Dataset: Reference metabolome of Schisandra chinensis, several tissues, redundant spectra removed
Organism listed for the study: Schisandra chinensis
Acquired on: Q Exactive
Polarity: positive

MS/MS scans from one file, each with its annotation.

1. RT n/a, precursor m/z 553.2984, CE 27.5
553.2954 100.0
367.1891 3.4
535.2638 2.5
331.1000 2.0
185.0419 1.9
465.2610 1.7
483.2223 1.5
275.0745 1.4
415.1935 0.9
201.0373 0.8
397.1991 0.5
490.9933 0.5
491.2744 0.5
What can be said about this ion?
Unknown.

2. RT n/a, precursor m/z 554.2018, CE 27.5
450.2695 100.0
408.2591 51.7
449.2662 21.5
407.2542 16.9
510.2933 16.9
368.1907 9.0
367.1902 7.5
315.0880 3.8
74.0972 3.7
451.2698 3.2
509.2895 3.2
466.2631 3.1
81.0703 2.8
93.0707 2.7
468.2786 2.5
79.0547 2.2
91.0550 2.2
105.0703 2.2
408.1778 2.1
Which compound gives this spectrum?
Unassigned.

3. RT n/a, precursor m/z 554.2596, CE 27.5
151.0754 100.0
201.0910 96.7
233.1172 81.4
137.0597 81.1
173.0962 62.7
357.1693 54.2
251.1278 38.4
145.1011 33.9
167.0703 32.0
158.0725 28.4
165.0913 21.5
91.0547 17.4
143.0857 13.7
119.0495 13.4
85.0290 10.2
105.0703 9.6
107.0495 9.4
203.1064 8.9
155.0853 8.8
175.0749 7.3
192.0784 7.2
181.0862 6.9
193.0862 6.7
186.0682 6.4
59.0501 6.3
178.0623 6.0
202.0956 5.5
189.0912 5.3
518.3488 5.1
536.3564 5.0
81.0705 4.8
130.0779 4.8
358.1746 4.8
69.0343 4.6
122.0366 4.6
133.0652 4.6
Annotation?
C27H40NO11+; most likely C27H36O11 as [M+NH4]+. No structure assigned. Confidence 1.00.
Fragment ions: 357.1693 = C21H25O5+; 251.1278 = C14H19O4+; 233.1172 = C14H17O3+; 203.1064 = C13H15O2+; 201.0910 = C13H13O2+; 193.0862 = C11H13O3+; 189.0912 = C12H13O2+; 181.0862 = C10H13O3+; 175.0749 = C11H11O2+; 173.0962 = C12H13O+; 167.0703 = C9H11O3+; 165.0913 = C10H13O2+; 158.0725 = C11H10O+•; 155.0853 = C12H11+; 151.0754 = C9H11O2+; 145.1011 = C11H13+; 143.0857 = C11H11+; 137.0597 = C8H9O2+; 133.0652 = C9H9O+; 119.0495 = C8H7O+; 107.0495 = C7H7O+; 105.0703 = C8H9+; 91.0547 = C7H7+; 85.0290 = C4H5O2+; 81.0705 = C6H9+; 69.0343 = C4H5O+; 59.0501 = C3H7O+
